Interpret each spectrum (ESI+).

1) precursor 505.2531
505.2537 100% "C26H37N2O8+ precursor"
487.2422 48% "C26H35N2O7+ (H2O lost)"
459.2484 18% "C25H35N2O6+ (CH2O2 lost)"
342.1696 17% "C20H24NO4+"
340.1899 15% "C21H26NO3+"
298.1432 14% "C18H20NO3+"
194.0445 13% "C9H8NO4+"
147.1166 15% "C11H15+"
74.0963 30% "C4H12N+"
72.0807 14% "C4H10N+"
Identity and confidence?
Ion formula C26H37N2O8+; adduct and structure open. RT 4.1 min.

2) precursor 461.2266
461.2276 100% "C24H33N2O7+ precursor"
443.2177 46% "C24H31N2O6+ (H2O lost)"
433.2318 12% "C23H33N2O6+ (CO lost)"
425.2663 13%
415.2221 51% "C23H31N2O5+ (CH2O2 lost)"
298.1430 34% "C18H20NO3+"
267.0972 14% "C12H15N2O5+"
249.0864 34% "C12H13N2O4+"
221.0917 19% "C11H13N2O3+"
185.0917 21% "C8H13N2O3+"
Which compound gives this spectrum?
C24H33N2O7+; most likely C24H32N2O7 as [M+H]+. No structure assigned. RT 4.1 min.

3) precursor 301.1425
301.1426 100% "C18H21O4+ precursor"
283.1321 12% "C18H19O3+ (H2O lost)"
233.0799 6% "C13H13O4+ (C5H8 lost)"
223.1113 6% "C16H15O+ (C2H6O3 lost)"
171.0284 14%
155.0335 78% "C7H7O4+"
153.0179 54% "C7H5O4+"
133.1008 10%
127.0387 25% "C6H7O3+"
58.0653 6%
What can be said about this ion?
Ion formula C18H21O4+; adduct and structure open. RT 4.2 min.

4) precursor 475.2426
475.2428 100% "C25H35N2O7+ precursor"
457.2320 26% "C25H33N2O6+ (H2O lost)"
340.1897 21% "C21H26NO3+"
298.1430 19% "C18H20NO3+"
269.1129 13% "C12H17N2O5+"
241.1178 20% "C11H17N2O4+"
233.1172 12% "C14H17O3+"
223.1073 12% "C11H15N2O3+"
199.1077 25% "C9H15N2O3+"
124.0754 18% "C7H10NO+"
What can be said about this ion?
Tentative composition C25H35N2O7+. RT 4.2 min.

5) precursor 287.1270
287.1267 64% "C17H19O4+ precursor"
245.0801 15% "C14H13O4+ (C3H6 lost)"
233.1167 100% "C14H17O3+ (C3H2O lost)"
217.0969 25%
189.1021 25%
139.0023 28%
133.1009 13%
113.0594 25% "C6H9O2+"
107.0853 19% "C8H11+"
58.0653 14%
Annotation?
Ion formula C17H19O4+; adduct and structure open. RT 4.3 min.

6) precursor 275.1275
275.1273 100% "C16H19O4+ precursor"
258.1199 4%
257.1165 37% "C16H17O3+ (H2O lost)"
257.0806 4%
229.1217 12% "C15H17O2+ (CH2O2 lost)"
203.1063 6% "C13H15O2+ (C3H4O2 lost)"
201.0907 3% "C13H13O2+ (C3H6O2 lost)"
159.1165 4% "C12H15+"
134.0961 5%
127.0387 5% "C6H7O3+"
Best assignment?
Ion formula C16H19O4+; adduct and structure open. RT 4.3 min.

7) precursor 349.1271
349.1271 100% "C18H21O7+ precursor"
331.1164 14% "C18H19O6+ (H2O lost)"
330.1700 3%
295.0958 3% "C18H15O4+ (3 H2O lost)"
285.1116 4% "C17H17O4+ (CH2O2 + H2O lost)"
267.1010 9% "C17H15O3+ (CH6O4 lost)"
197.0441 4% "C9H9O5+"
182.0443 6%
179.0334 4% "C9H7O4+"
137.0231 5% "C7H5O3+"
Which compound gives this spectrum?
C18H21O7+; most likely C18H20O7 as [M+H]+. No structure assigned. RT 4.3 min.

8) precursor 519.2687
519.2702 100% "C27H39N2O8+ precursor"
501.2584 38% "C27H37N2O7+ (H2O lost)"
354.2053 23% "C22H28NO3+"
342.1689 15% "C20H24NO4+"
312.1585 16% "C19H22NO3+"
267.1333 17% "C13H19N2O4+"
243.1335 14% "C11H19N2O4+"
138.0911 18% "C8H12NO+"
128.0703 19% "C6H10NO2+"
86.0962 13% "C5H12N+"
Annotation?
C27H39N2O8+; most likely C27H38N2O8 as [M+H]+. No structure assigned. RT 4.4 min.

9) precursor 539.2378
539.2377 81% "C29H35N2O8+ precursor"
521.2272 100% "C29H33N2O7+ (H2O lost)"
503.2166 52% "C29H31N2O6+ (2 H2O lost)"
493.2324 67% "C28H33N2O6+ (CH2O2 lost)"
346.1642 38% "C19H24NO5+"
345.1073 29% "C17H17N2O6+"
328.1535 77% "C19H22NO4+"
180.0287 32% "C8H6NO4+"
147.1165 47% "C11H15+"
120.0806 61% "C8H10N+"
Annotation?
C29H35N2O8+; most likely C29H34N2O8 as [M+H]+. No structure assigned. RT 4.4 min.

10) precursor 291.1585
291.1583 59% "C17H23O4+ precursor"
193.0491 41% "C10H9O4+ (C7H14 lost)"
169.0491 25% "C8H9O4+"
167.0334 36% "C8H7O4+"
125.0230 32% "C6H5O3+"
123.0801 72% "C8H11O+"
123.0438 35% "C7H7O2+"
95.0853 100% "C7H11+"
81.0697 51% "C6H9+"
81.0333 30% "C5H5O+"
What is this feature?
Ion formula C17H23O4+; adduct and structure open. RT 4.4 min.

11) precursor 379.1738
379.1730 35% "C20H27O7+ precursor"
343.1895 10%
320.1566 12%
319.1532 100% "C18H23O5+ (C2H4O2 lost)"
301.1429 27% "C18H21O4+ (C2H6O3 lost)"
195.0649 20% "C10H11O4+"
180.1016 14%
155.0336 14% "C7H7O4+"
153.0179 24% "C7H5O4+"
147.1165 13% "C11H15+"
What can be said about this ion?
C20H27O7+; most likely C20H26O7 as [M+H]+. No structure assigned. RT 4.4 min.

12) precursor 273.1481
273.1479 100% "C17H21O3+ precursor"
232.1088 11% "C14H16O3+•"
207.1012 21% "C12H15O3+ (C5H6 lost)"
157.1008 13% "C12H13+"
153.0543 32% "C8H9O3+"
141.0543 17% "C7H9O3+"
133.1009 78%
125.0231 91% "C6H5O3+"
91.0540 25% "C7H7+"
67.0542 19% "C5H7+"
Which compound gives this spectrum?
Ion formula C17H21O3+; adduct and structure open. RT 4.4 min.

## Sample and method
Source: Alternaria
MS platform: Q Exactive
Run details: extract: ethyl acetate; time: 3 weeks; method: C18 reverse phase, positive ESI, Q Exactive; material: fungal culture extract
Project: Chemical and Genetic Fungal Diversity
Tags: LCMS, ALTERNARIA
